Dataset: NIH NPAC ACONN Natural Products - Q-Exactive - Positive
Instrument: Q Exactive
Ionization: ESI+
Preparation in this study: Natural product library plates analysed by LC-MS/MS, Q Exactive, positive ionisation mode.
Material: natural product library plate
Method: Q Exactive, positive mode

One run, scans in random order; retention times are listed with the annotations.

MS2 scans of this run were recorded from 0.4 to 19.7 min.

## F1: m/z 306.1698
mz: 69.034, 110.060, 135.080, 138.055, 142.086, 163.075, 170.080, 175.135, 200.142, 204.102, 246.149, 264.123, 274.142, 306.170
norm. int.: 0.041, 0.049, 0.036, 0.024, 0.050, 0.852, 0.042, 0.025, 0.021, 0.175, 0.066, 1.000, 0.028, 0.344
ann: C4H5O+, C6H8NO+, -, -, C7H12NO2+, C10H11O2+, -, -, -, C12H14NO2+, C15H20NO2+ loss of C2H4O2, C14H18NO4+ loss of C3H6, -, C17H24NO4+ (precursor)
Annotation: Composition C17H24NO4+; not identified further. Retention time: 178 s.

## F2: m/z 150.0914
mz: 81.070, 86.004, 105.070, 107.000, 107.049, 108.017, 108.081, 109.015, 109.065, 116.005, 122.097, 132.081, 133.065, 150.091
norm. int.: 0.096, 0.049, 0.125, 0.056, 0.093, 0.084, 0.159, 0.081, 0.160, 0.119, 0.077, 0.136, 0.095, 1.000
ann: C6H9+ loss of C3H3NO, -, C8H9+ loss of CH3NO, -, C7H7O+ loss of C2H5N, -, C7H10N+ loss of C2H2O, -, C7H9O+ loss of C2H3N, -, C8H12N+ loss of CO, C9H10N+ loss of H2O, C9H9O+ loss of NH3, C9H12NO+ (precursor)
Annotation: Composition C9H12NO+; not identified further. Retention time: 38 s.

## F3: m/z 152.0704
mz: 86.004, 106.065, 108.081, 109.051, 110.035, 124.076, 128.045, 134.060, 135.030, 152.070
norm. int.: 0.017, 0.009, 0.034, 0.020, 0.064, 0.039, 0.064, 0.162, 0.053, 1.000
ann: -, C7H8N+ loss of CH2O2, C7H10N+ loss of CO2, -, -, C7H10NO+ loss of CO, -, C8H8NO+ loss of H2O, -, C8H10NO2+ (precursor)
Annotation: Composition C8H10NO2+; not identified further. Retention time: 27 s.
Candidates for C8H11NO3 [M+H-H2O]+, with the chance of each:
  pyridoxine, Cc1ncc(CO)c(CO)c1O: 0.30
  not listed: 0.70

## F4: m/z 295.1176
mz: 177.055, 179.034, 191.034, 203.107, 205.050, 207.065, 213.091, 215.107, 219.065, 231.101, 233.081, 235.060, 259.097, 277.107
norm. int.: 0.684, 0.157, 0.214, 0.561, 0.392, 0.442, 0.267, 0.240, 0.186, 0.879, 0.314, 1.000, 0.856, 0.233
ann: C10H9O3+, C9H7O4+, C10H7O4+, C13H15O2+ loss of C2H4O4, C11H9O4+ loss of C4H10O2, C11H11O4+ loss of C4H8O2, C14H13O2+ loss of CH6O4, C14H15O2+ loss of CH4O4, C12H11O4+ loss of C3H8O2, C14H15O3+ loss of CH2O2 + H2O, C13H13O4+ loss of C2H6O2, C12H11O5+ loss of C3H8O, C15H15O4+ loss of 2 H2O, C15H17O5+ loss of H2O
Annotation: Putatively 3-(2,4-dihydroxypentyl)-8-hydroxy-6-methoxyisochromen-1-one (C15H18O6, [M+H]+): COc1cc(O)c2c(=O)oc(CC(O)CC(C)O)cc2c1. Retention time: 230 s.

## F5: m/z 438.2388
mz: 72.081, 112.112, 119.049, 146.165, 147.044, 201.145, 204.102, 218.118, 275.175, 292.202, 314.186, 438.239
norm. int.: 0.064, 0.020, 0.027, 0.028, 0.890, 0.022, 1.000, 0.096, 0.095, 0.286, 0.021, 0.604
ann: C4H10N+, -, C8H7O+, C7H20N3+, C9H7O2+, -, C12H14NO2+, -, C16H23N2O2+, C16H26N3O2+, -, C25H32N3O4+ (precursor)
Annotation: Formula C25H31N3O4, ion [M+H]+. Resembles Dicoumaroyl Spermidine (O=C(C=Cc1ccc(O)cc1)NCCCCNCCCNC(=O)C=Cc1ccc(O)cc1) but not peak for peak; possibly an isomer. Class: Benzene and substituted derivatives. Retention time: 58 s.

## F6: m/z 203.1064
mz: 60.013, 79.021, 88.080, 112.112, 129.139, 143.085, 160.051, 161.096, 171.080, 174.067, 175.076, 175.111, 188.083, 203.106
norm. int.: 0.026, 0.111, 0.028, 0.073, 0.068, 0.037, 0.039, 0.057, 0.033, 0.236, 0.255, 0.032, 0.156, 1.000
ann: -, -, -, -, -, C11H11+ loss of C2H4O2, C10H8O2+•, C11H13O+ loss of C2H2O, C12H11O+ loss of CH4O, C11H10O2+•, C11H11O2+ loss of C2H4, C12H15O+ loss of CO, C12H12O2+•, C13H15O2+ (precursor)
Annotation: Composition C13H15O2+; not identified further. Retention time: 232 s.

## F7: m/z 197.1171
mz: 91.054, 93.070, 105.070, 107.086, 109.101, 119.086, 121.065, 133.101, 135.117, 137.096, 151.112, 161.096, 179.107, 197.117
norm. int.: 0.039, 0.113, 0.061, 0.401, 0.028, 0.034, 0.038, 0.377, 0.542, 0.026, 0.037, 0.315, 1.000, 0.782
ann: C7H7+, C7H9+, C8H9+ loss of C3H8O3, C8H11+ loss of C3H6O3, C8H13+ loss of C3H4O3, C9H11+ loss of C2H6O3, C8H9O+ loss of C3H8O2, C10H13+ loss of CH2O2 + H2O, C10H15+ loss of CH2O3, C9H13O+ loss of C2H4O2, C10H15O+ loss of CH2O2, C11H13O+ loss of 2 H2O, C11H15O2+ loss of H2O, C11H17O3+ (precursor)
Annotation: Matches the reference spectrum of Loliolide. Formula C11H16O3, ion [M+H]+, structure CC1(C)CC(O)CC2(C)OC(=O)C=C12. A positional isomer or stereoisomer could give the same spectrum. Retention time: 91 s.

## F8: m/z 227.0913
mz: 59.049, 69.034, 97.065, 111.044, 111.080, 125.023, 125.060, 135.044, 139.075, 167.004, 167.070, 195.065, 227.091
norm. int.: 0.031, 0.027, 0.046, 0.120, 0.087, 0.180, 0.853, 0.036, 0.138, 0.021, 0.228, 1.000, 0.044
ann: C3H7O+, C4H5O+, C6H9O+, C6H7O2+, C7H11O+, C6H5O3+, C7H9O2+, C8H7O2+ loss of C3H8O3, C8H11O2+ loss of C3H4O3, -, C9H11O3+ loss of C2H4O2, C10H11O4+ loss of CH4O, C11H15O5+ (precursor)
Annotation: Level 3: related to the [M+H]+ ion of 3-(4-methoxy-6-oxopyran-2-yl)butanoic acid, COc1cc(C(C)CC(=O)O)oc(=O)c1, with +CH2 (+14.0157 Da). Likely C11H14O5, observed as [M+H]+. Likely change: one more CH2 (methylated form or homolog). Treat the relationship as a lead only. Retention time: 144 s.

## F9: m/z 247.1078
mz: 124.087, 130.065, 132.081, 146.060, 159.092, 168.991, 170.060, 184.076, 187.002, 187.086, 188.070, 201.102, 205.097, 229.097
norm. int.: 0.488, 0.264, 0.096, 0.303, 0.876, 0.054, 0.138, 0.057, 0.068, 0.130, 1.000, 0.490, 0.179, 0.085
ann: -, C9H8N+ indolylmethyl (quinolinium), C9H10N+, C9H8NO+, C10H11N2+ tryptophan immonium, -, C11H8NO+ loss of C2H7NO2, C12H10NO+ loss of CH5NO2, -, C11H11N2O+ loss of C2H4O2, C11H10NO2+ loss of C2H5NO, C12H13N2O+ loss of CH2O2, C11H13N2O2+ loss of C2H2O, C13H13N2O2+ loss of H2O
Annotation: [M+H]+, C13H14N2O3, CC(=O)NC(Cc1c[nH]c2ccccc12)C(=O)O, N-Acetyltryptophan [level 2] Stereochemistry is not determined. Retention time: 91 s.

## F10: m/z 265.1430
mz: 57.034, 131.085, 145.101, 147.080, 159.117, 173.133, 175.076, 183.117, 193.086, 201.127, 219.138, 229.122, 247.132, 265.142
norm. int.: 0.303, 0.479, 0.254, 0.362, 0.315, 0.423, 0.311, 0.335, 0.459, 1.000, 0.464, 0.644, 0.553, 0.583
ann: C3H5O+, C10H11+, C11H13+, C10H11O+, C12H15+, C13H17+ loss of C2H4O4, C11H11O2+ loss of C4H10O2, C14H15+ loss of CH6O4, C11H13O3+ loss of C4H8O, C14H17O+ loss of CH2O2 + H2O, C14H19O2+ loss of CH2O2, C15H17O2+ loss of 2 H2O, C15H19O3+ loss of H2O, C15H21O4+ (precursor)
Annotation: Composition C15H21O4+; not identified further. Likely class: Prenol lipids. Retention time: 123 s.

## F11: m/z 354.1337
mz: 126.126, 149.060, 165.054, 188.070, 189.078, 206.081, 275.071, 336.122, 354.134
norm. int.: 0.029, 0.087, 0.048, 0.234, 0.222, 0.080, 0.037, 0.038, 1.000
ann: -, C9H9O2+, C9H9O3+, C11H10NO2+, C11H11NO2+•, C11H12NO3+, -, C20H18NO4+ loss of H2O, C20H20NO5+ (precursor)
Annotation: Neutral formula C20H19NO5 ([M+H]+); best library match Protopine, SMILES CN1CCc2cc3c(cc2C(=O)Cc2ccc4c(c2C1)OCO4)OCO3. Class: Alkaloids and derivatives > Protopine alkaloids. Retention time: 100 s.

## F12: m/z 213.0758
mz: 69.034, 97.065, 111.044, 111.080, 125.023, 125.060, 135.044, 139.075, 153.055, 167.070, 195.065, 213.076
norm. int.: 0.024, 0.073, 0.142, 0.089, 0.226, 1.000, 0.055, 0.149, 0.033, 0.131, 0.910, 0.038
ann: -, C6H9O+, C6H7O2+, C7H11O+, C6H5O3+ loss of C4H8O2, C7H9O2+ loss of C3H4O3, C8H7O2+ loss of C2H6O3, C8H11O2+ loss of C2H2O3, -, C9H11O3+ loss of CH2O2, C10H11O4+ loss of H2O, C10H13O5+ (precursor)
Annotation: C10H13O5+; most likely C10H12O5 as [M+H]+. No structure assigned. Likely class: Pyrans. Retention time: 59 s.
Candidates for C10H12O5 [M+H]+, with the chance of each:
  3-(4-methoxy-6-oxopyran-2-yl)butanoic acid, COc1cc(C(C)CC(=O)O)oc(=O)c1: 0.34
  3-(4-hydroxy-6-oxopyran-2-yl)pentanoic acid, CCC(CC(=O)O)c1cc(O)cc(=O)o1: 0.05
  3-(5-methoxycarbonylfuran-2-yl)butanoic acid, COC(=O)c1ccc(C(C)CC(=O)O)o1: 0.05
  not listed: 0.56

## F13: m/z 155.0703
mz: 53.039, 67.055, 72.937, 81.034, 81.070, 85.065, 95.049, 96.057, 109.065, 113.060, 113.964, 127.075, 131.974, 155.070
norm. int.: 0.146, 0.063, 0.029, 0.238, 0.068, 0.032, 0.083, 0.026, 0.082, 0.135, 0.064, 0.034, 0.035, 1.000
ann: C4H5+, C5H7+ loss of C3H4O3, -, C5H5O+ loss of C3H6O2, C6H9+ loss of C2H2O3, C5H9O+ loss of C3H2O2, C6H7O+ loss of C2H4O2, -, C7H9O+ loss of CH2O2, C6H9O2+ loss of C2H2O, -, C7H11O2+ loss of CO, -, C8H11O3+ (precursor)
Annotation: Composition C8H11O3+; not identified further. Retention time: 88 s.

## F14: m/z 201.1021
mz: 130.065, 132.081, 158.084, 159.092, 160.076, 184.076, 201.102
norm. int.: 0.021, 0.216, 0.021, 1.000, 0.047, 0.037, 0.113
ann: -, C9H10N+ loss of C3H3NO, -, C10H11N2+ loss of C2H2O, C10H10NO+ loss of C2H3N, -, C12H13N2O+ (precursor)
Annotation: Composition C12H13N2O+; not identified further. Possibly formed in the source. Retention time: 164 s.

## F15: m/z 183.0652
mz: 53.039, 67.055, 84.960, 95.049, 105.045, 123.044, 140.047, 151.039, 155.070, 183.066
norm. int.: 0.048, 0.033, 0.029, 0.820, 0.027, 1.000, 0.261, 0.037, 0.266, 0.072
ann: C4H5+, C5H7+, -, C6H7O+ loss of C3H4O3, -, C7H7O2+ loss of C2H4O2, C7H8O3+•, -, C8H11O3+ loss of CO, C9H11O4+ (precursor)
Annotation: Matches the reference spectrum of Syringaldehyde. Formula C9H10O4, ion [M+H]+, structure COc1cc(C=O)cc(OC)c1O. Retention time: 71 s.

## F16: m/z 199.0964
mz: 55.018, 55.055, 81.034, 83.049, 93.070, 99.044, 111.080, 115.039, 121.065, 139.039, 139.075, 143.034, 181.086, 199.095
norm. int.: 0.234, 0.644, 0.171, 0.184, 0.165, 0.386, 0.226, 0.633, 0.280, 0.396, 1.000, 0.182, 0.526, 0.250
ann: C3H3O+, C4H7+, C5H5O+, C5H7O+, C7H9+, C5H7O2+, C7H11O+ loss of C3H4O3, C5H7O3+ loss of C5H8O, C8H9O+ loss of C2H6O3, C7H7O3+ loss of C3H8O, C8H11O2+ loss of C2H4O2, C6H7O4+ loss of C4H8, C10H13O3+ loss of H2O, C10H15O4+ (precursor)
Annotation: Composition C10H15O4+; not identified further. Retention time: 75 s.

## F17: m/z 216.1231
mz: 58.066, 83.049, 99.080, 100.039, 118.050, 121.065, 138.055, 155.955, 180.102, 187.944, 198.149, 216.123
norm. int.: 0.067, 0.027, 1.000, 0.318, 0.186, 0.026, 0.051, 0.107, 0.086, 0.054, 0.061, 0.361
ann: C3H8N+, -, C6H11O+, C4H6NO2+, C4H8NO3+ loss of C6H10O, -, C7H8NO2+ loss of C3H10O2, -, C10H14NO2+ loss of 2 H2O, -, -, C10H18NO4+ (precursor)
Annotation: C10H18NO4+; most likely C10H17NO4 as [M+H]+. No structure assigned. Retention time: 27 s.

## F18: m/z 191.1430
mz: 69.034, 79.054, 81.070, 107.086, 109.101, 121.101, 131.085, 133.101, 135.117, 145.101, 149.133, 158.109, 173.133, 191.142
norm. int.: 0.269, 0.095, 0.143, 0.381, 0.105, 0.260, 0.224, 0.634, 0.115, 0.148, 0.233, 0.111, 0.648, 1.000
ann: C4H5O+, C6H7+, C6H9+, C8H11+ loss of C5H8O, C8H13+ loss of C5H6O, C9H13+ loss of C4H6O, C10H11+ loss of C3H8O, C10H13+ loss of C3H6O, C10H15+ loss of C3H4O, C11H13+ loss of C2H6O, C11H17+ loss of C2H2O, C12H14+•, C13H17+ loss of H2O, C13H19O+ (precursor)
Annotation: Composition C13H19O+; not identified further. Retention time: 77 s.

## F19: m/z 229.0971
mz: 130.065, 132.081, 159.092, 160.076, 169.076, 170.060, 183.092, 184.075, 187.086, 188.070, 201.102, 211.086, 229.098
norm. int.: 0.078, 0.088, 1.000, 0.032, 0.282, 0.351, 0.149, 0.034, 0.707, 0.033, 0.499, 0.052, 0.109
ann: C9H8N+ indolylmethyl (quinolinium), C9H10N+ loss of C4H3NO2, C10H11N2+ tryptophan immonium, C10H10NO+ loss of C3H3NO, C11H9N2+ loss of C2H4O2, C11H8NO+ loss of C2H5NO, C12H11N2+ loss of CH2O2, C12H10NO+ loss of CH3NO, C11H11N2O+ loss of C2H2O, C11H10NO2+ loss of C2H3N, C12H13N2O+ loss of CO, C13H11N2O+ loss of H2O, C13H13N2O2+ (precursor)
Annotation: C13H14N2O3, seen as [M+H-H2O]+. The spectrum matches N-Acetyltryptophan, CC(=O)NC(Cc1c[nH]c2ccccc12)C(=O)O (MSI level 2). (Carboxylic acids and derivatives). Retention time: 161 s.

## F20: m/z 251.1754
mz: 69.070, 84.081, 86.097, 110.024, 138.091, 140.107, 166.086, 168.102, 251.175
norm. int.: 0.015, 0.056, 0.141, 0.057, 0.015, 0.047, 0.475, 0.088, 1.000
ann: -, C5H10N+, C5H12N+, C5H4NO2+, -, C8H14NO+, C9H12NO2+ loss of C5H11N, C9H14NO2+ loss of C5H9N, C14H23N2O2+ (precursor)
Annotation: C14H23N2O2+; most likely C14H22N2O2 as [M+H]+. No structure assigned. Retention time: 172 s.
Candidates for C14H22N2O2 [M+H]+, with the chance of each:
  1,4-di(piperidin-1-yl)but-2-ene-1,4-dione, O=C(C=CC(=O)N1CCCCC1)N1CCCCC1: 0.44
  1,4-bis(2-methylpyrrolidin-1-yl)but-2-ene-1,4-dione, CC1CCCN1C(=O)C=CC(=O)N1CCCC1C: 0.05
  not listed: 0.51

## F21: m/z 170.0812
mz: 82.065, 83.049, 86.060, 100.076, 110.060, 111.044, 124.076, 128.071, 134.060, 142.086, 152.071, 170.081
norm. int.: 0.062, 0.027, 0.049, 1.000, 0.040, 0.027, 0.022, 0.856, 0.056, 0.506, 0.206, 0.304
ann: C5H8N+ loss of C3H4O3, -, C4H8NO+ loss of C4H4O2, C5H10NO+ loss of C3H2O2, -, -, -, C6H10NO2+ loss of C2H2O, C8H8NO+ loss of 2 H2O, C7H12NO2+ loss of CO, C8H10NO2+ loss of H2O, C8H12NO3+ (precursor)
Annotation: C8H12NO3+; most likely C8H11NO3 as [M+H]+. No structure assigned. Retention time: 30 s.
